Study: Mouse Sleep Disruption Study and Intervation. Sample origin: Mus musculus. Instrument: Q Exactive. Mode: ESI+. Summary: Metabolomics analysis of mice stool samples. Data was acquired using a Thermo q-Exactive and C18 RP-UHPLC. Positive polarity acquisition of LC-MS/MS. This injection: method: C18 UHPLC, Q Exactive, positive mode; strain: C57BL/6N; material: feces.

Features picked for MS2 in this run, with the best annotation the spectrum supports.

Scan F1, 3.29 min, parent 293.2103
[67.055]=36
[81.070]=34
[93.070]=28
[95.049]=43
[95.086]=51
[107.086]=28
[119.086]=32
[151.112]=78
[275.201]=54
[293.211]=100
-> The ion is C18H29O3+.
Fragment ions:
  67.055: C5H7+
  81.070: C6H9+
  93.070: C7H9+
  95.049: C6H7O+ (C12H22O2 lost)
  95.086: C7H11+ (C11H18O3 lost)
  107.086: C8H11+ (C10H18O3 lost)
  119.086: C9H11+ (C9H18O3 lost)
  151.112: C10H15O+ (C8H14O2 lost)
  275.201: C18H27O2+ (H2O lost)
  293.211: C18H29O3+ (precursor)

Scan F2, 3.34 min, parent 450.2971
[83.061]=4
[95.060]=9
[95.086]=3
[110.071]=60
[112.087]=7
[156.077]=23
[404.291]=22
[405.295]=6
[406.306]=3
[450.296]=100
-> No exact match. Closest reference: FA 18:2 amide of histidine ([M+H]+ 418.3064), shifted by +31.9898 (+O2). Ion C24H40N3O5+, neutral C24H39N3O5. Most simply two more oxygens, position undetermined. The link is tentative.
Fragment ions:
  83.061: C4H7N2+
  95.060: C5H7N2+
  95.086: C7H11+
  110.071: C5H8N3+
  112.087: C5H10N3+
  156.077: C6H10N3O2+
  404.291: C23H38N3O3+ (CH2O2 lost)
  450.296: C24H40N3O5+ (precursor)

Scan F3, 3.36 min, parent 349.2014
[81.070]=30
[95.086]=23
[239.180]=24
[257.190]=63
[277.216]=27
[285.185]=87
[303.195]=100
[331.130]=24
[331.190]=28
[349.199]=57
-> Likely formula C20H28O5 ([M+H]+, ion C20H29O5+).
Structure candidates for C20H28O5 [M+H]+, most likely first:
  Gibberellin A53, C=C1CC23CC1(O)CCC2C1(C)CCCC(C)(C(=O)O)C1C3C(=O)O, p=0.09
  C=C1CC23CC1CCC2C1(CO)CCCC(C)(C(=O)O)C1C3C(=O)O, p=0.07
  C=C1CC2(C=O)CC1CCC2C1(C)CCCC(C)(C(=O)O)C1C(=O)O, p=0.03
  other, p=0.81
Fragment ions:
  81.070: C6H9+
  95.086: C7H11+
  239.180: C18H23+ (C2H6O5 lost)
  257.190: C18H25O+ (C2H4O4 lost)
  277.216: C18H29O2+ (C2O3 lost)
  285.185: C19H25O2+ (CH2O2 + H2O lost)
  303.195: C19H27O3+ (CH2O2 lost)
  331.190: C20H27O4+ (H2O lost)
  349.199: C20H29O5+ (precursor)

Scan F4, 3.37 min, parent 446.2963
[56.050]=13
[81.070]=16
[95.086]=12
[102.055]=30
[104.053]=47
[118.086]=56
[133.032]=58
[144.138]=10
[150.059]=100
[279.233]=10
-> Likely formula C23H43NO5S ([M+H]+, ion C23H44NO5S+).
Fragment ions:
  56.050: C3H6N+
  81.070: C6H9+
  95.086: C7H11+
  102.055: C4H8NO2+
  104.053: C4H10NS+
  118.086: C5H12NO2+
  133.032: C5H9O2S+
  144.138: C8H18NO+
  150.059: C5H12NO2S+
  279.233: C18H31O2+ (C5H13NO3S lost)

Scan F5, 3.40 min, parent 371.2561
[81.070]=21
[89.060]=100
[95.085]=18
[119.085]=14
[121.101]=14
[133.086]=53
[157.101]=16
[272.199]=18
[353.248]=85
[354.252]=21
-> The ion is C24H35O3+.
Fragment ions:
  81.070: C6H9+
  95.085: C7H11+
  119.085: C9H11+
  121.101: C9H13+
  157.101: C12H13+
  353.248: C24H33O2+ (H2O lost)

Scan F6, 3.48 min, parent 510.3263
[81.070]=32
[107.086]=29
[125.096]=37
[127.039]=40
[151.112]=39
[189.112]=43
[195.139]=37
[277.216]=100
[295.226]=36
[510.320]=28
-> The ion is C24H48NO10+.
Fragment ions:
  81.070: C6H9+
  107.086: C8H11+
  125.096: C8H13O+
  127.039: C6H7O3+
  151.112: C10H15O+
  189.112: C9H17O4+
  195.139: C12H19O2+
  277.216: C18H29O2+

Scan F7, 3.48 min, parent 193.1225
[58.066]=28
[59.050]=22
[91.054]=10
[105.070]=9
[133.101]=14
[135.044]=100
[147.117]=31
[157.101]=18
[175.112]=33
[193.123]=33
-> The ion is C12H17O2+.
Fragment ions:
  59.050: C3H7O+ (C9H10O lost)
  91.054: C7H7+ (C5H10O2 lost)
  105.070: C8H9+ (C4H8O2 lost)
  133.101: C10H13+ (C2H4O2 lost)
  135.044: C8H7O2+ (C4H10 lost)
  147.117: C11H15+ (CH2O2 lost)
  157.101: C12H13+ (2 H2O lost)
  175.112: C12H15O+ (H2O lost)
  193.123: C12H17O2+ (precursor)

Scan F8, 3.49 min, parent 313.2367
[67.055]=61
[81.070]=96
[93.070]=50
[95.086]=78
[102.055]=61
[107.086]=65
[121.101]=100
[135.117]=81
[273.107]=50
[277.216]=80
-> The ion is C18H33O4+.
Fragment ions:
  67.055: C5H7+
  81.070: C6H9+
  93.070: C7H9+
  95.086: C7H11+
  107.086: C8H11+
  121.101: C9H13+ (C9H20O4 lost)
  135.117: C10H15+ (C8H18O4 lost)
  277.216: C18H29O2+ (2 H2O lost)

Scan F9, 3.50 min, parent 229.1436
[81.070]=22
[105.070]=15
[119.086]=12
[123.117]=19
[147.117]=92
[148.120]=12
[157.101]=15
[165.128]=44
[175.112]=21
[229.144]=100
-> Level 3: C12H20O4 | [M+H]+ | FA 12:2;O2 or isomer.
Fragment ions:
  81.070: C6H9+ (C6H12O4 lost)
  105.070: C8H9+ (C4H12O4 lost)
  119.086: C9H11+ (C3H10O4 lost)
  123.117: C9H15+ (C3H6O4 lost)
  147.117: C11H15+ (CH6O4 lost)
  157.101: C12H13+ (H8O4 lost)
  165.128: C11H17O+ (CH2O2 + H2O lost)
  175.112: C12H15O+ (3 H2O lost)
  229.144: C12H21O4+ (precursor)

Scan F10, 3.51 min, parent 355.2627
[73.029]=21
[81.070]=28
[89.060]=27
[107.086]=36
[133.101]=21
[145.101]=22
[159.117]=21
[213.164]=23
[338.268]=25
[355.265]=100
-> The ion is C24H35O2+.
Structure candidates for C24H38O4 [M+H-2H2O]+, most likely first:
  Apocholic acid, CC(CCC(=O)O)C1CCC2=C3CCC4CC(O)CCC4(C)C3CC(O)C21C, p=0.07
  7alpha-hydroxy-3-oxo-5beta-cholan-24-oate, CC(CCC(=O)O)C1CCC2C3C(O)CC4CC(=O)CCC4(C)C3CCC12C, p=0.04
  other, p=0.89
Fragment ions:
  73.029: C3H5O2+
  81.070: C6H9+
  107.086: C8H11+
  133.101: C10H13+
  145.101: C11H13+
  159.117: C12H15+ (C12H20O2 lost)
  213.164: C16H21+ (C8H14O2 lost)
  355.265: C24H35O2+ (precursor)

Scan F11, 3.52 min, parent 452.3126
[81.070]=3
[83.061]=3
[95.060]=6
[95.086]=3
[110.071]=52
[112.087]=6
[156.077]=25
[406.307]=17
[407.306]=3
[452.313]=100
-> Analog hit: FA 18:2 amide of histidine | [M+H]+ | delta +34.0055 | +H2O2. Ion C24H42N3O5+, neutral C24H41N3O5. The formula is firmer than the structure.
Fragment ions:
  81.070: C6H9+
  83.061: C4H7N2+
  95.060: C5H7N2+
  95.086: C7H11+
  110.071: C5H8N3+
  112.087: C5H10N3+
  156.077: C6H10N3O2+
  406.307: C23H40N3O3+ (CH2O2 lost)
  452.313: C24H42N3O5+ (precursor)

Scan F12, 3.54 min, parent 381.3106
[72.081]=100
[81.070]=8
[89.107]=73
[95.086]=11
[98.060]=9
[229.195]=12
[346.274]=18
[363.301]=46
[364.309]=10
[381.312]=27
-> Likely formula C22H40N2O3 ([M+H]+, ion C22H41N2O3+).
Structure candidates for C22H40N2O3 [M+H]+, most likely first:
  CCCCCC(O)C=CC1CCC(=O)C1CCCCC(=O)NCCCCN (in silico), p=0.11
  other, p=0.89
Fragment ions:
  72.081: C4H10N+
  81.070: C6H9+
  89.107: C4H13N2+
  95.086: C7H11+
  98.060: C5H8NO+
  346.274: C22H36NO2+ (H2O + NH3 lost)
  363.301: C22H39N2O2+ (H2O lost)
  381.312: C22H41N2O3+ (precursor)

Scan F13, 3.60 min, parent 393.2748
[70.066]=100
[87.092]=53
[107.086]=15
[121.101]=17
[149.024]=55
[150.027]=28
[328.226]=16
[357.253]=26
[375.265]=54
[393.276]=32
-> Likely formula C22H36N2O4 ([M+H]+, ion C22H37N2O4+).
Fragment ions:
  70.066: C4H8N+
  87.092: C4H11N2+
  107.086: C8H11+
  121.101: C9H13+
  149.024: C8H5O3+
  328.226: C21H30NO2+ (CH7NO2 lost)
  357.253: C22H33N2O2+ (2 H2O lost)
  375.265: C22H35N2O3+ (H2O lost)
  393.276: C22H37N2O4+ (precursor)

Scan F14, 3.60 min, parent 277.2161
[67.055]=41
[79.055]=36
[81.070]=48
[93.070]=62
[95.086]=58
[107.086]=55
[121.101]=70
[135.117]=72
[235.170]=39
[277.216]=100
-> The ion is C18H29O2+.
Fragment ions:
  67.055: C5H7+
  79.055: C6H7+ (C12H22O2 lost)
  81.070: C6H9+ (C12H20O2 lost)
  93.070: C7H9+ (C11H20O2 lost)
  95.086: C7H11+ (C11H18O2 lost)
  107.086: C8H11+ (C10H18O2 lost)
  121.101: C9H13+ (C9H16O2 lost)
  135.117: C10H15+ (C8H14O2 lost)
  235.170: C15H23O2+ (C3H6 lost)
  277.216: C18H29O2+ (precursor)

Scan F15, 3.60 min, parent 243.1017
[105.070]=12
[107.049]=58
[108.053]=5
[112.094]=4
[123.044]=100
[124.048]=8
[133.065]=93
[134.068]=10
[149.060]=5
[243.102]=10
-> C15H14O3, seen as [M+H]+. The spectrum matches Equol, Oc1ccc(C2COc3cc(O)ccc3C2)cc1 (MSI level 2).
Fragment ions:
  105.070: C8H9+ (C7H6O3 lost)
  107.049: C7H7O+ hydroxybenzyl
  123.044: C7H7O2+ (C8H8O lost)
  133.065: C9H9O+ (C6H6O2 lost)
  149.060: C9H9O2+ (piece *C1COc2cc(O)ccc2C1)
  243.102: C15H15O3+ (precursor)

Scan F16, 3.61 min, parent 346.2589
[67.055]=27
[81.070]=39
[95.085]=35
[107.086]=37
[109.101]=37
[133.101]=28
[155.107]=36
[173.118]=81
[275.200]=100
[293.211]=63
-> Likely formula C18H32O5 ([M+NH4]+, ion C18H36NO5+). Likely class: Fatty Acyls.
Fragment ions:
  67.055: C5H7+
  81.070: C6H9+
  95.085: C7H11+
  107.086: C8H11+
  109.101: C8H13+
  133.101: C10H13+
  155.107: C9H15O2+ (C9H21NO3 lost)
  173.118: C9H17O3+ (C9H19NO2 lost)
  275.200: C18H27O2+ (H9NO3 lost)
  293.211: C18H29O3+ (2 H2O + NH3 lost)

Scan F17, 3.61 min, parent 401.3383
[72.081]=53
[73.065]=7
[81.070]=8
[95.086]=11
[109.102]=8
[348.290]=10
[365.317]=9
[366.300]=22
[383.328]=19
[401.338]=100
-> Likely formula C22H44N2O4 ([M+H]+, ion C22H45N2O4+).
Fragment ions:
  72.081: C4H10N+
  73.065: C4H9O+
  81.070: C6H9+
  95.086: C7H11+
  109.102: C8H13+
  348.290: C22H38NO2+ (2 H2O + NH3 lost)
  365.317: C22H41N2O2+ (2 H2O lost)
  366.300: C22H40NO3+ (H2O + NH3 lost)
  383.328: C22H43N2O3+ (H2O lost)
  401.338: C22H45N2O4+ (precursor)

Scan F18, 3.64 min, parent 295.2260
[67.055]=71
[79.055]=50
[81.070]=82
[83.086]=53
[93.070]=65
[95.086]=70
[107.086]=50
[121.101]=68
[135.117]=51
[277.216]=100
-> The ion is C18H31O3+.
Fragment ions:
  67.055: C5H7+
  79.055: C6H7+
  81.070: C6H9+
  83.086: C6H11+
  93.070: C7H9+
  95.086: C7H11+
  107.086: C8H11+ (C10H20O3 lost)
  121.101: C9H13+ (C9H18O3 lost)
  135.117: C10H15+ (C8H16O3 lost)
  277.216: C18H29O2+ (H2O lost)

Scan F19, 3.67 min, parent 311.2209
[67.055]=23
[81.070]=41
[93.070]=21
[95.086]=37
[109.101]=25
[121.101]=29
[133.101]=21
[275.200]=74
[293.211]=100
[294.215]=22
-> The ion is C18H31O4+.
Fragment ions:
  67.055: C5H7+
  81.070: C6H9+
  93.070: C7H9+
  95.086: C7H11+
  109.101: C8H13+
  121.101: C9H13+ (C9H18O4 lost)
  133.101: C10H13+ (C8H18O4 lost)
  275.200: C18H27O2+ (2 H2O lost)
  293.211: C18H29O3+ (H2O lost)

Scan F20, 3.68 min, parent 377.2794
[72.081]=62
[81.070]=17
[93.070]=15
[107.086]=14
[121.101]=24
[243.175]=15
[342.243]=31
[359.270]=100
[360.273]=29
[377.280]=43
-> Likely formula C22H36N2O3 ([M+H]+, ion C22H37N2O3+).
Fragment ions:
  72.081: C4H10N+
  81.070: C6H9+
  93.070: C7H9+
  107.086: C8H11+
  121.101: C9H13+
  243.175: C17H23O+ (C5H14N2O2 lost)
  342.243: C22H32NO2+ (H2O + NH3 lost)
  359.270: C22H35N2O2+ (H2O lost)
  377.280: C22H37N2O3+ (precursor)
